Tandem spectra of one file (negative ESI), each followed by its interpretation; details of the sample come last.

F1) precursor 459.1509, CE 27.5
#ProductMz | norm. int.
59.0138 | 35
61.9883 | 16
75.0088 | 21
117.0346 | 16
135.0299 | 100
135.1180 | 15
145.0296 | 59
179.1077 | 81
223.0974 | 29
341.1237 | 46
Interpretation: Ion formula C20H27O12-; adduct and structure open.
Fragment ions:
  341.1237: C16H21O8-
  223.0974: C12H15O4-
  179.1077: C11H15O2-
  145.0296: C9H5O2-
  135.1180: C10H15-
  135.0299: C4H7O5-
  117.0346: C8H5O-
  75.0088: C2H3O3-
  59.0138: C2H3O2-

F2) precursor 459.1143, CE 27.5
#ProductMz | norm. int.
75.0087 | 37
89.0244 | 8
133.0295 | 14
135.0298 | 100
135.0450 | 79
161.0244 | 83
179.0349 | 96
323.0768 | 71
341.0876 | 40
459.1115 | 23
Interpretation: C19H23O13-; most likely C19H24O13 as [M-H]-. No structure assigned.
Fragment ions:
  459.1115: precursor
  341.0876: C15H17O9-
  323.0768: C15H15O8-
  179.0349: C9H7O4-
  161.0244: C9H5O3-
  135.0450: C8H7O2-
  135.0298: C4H7O5-
  133.0295: C8H5O2-
  89.0244: C3H5O3-
  75.0087: C2H3O3-

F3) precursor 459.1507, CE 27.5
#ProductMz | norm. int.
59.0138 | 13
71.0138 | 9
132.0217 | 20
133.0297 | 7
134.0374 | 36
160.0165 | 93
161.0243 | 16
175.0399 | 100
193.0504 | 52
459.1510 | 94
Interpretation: C20H27O12-; most likely C20H28O12 as [M-H]-. No structure assigned.
Fragment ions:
  459.1510: precursor
  193.0504: C10H9O4-
  175.0399: C10H7O3-
  161.0243: C9H5O3-
  134.0374: C8H6O2-•
  133.0297: C8H5O2-
  71.0138: C3H3O2-
  59.0138: C2H3O2-
Ranked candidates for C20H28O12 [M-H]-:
  COc1cc(C=CC(=O)OCC2OC(OCC(O)C(O)CO)C(O)C(O)C2O)ccc1O (in silico) (0.19)
  none of these (0.81)

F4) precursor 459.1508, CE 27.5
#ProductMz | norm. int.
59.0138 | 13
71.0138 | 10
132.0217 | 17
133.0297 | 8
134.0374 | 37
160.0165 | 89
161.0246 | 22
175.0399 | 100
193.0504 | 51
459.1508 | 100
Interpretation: C20H27O12-; most likely C20H28O12 as [M-H]-. No structure assigned.
Fragment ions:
  459.1508: precursor
  193.0504: C10H9O4-
  175.0399: C10H7O3-
  161.0246: C9H5O3-
  134.0374: C8H6O2-•
  133.0297: C8H5O2-
  71.0138: C3H3O2-
  59.0138: C2H3O2-
Ranked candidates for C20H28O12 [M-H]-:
  COc1cc(C=CC(=O)OCC2OC(OCC(O)C(O)CO)C(O)C(O)C2O)ccc1O (in silico) (0.19)
  none of these (0.81)

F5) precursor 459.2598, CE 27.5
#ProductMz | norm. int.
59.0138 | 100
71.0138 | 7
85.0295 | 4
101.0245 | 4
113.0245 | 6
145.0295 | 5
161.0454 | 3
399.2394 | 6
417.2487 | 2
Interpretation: C23H39O9-; most likely C23H40O9 as [M-H]-. No structure assigned.
Fragment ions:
  399.2394: C21H35O7- loss of C2H4O2
  145.0295: C9H5O2-
  113.0245: C5H5O3-
  85.0295: C4H5O2-
  71.0138: C3H3O2-
  59.0138: C2H3O2-

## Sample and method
Study organism: Rosa multiflora
Acquired on: Q Exactive
Project: Reference metabolome of Rosa multiflora, several tissues, redundant spectra removed
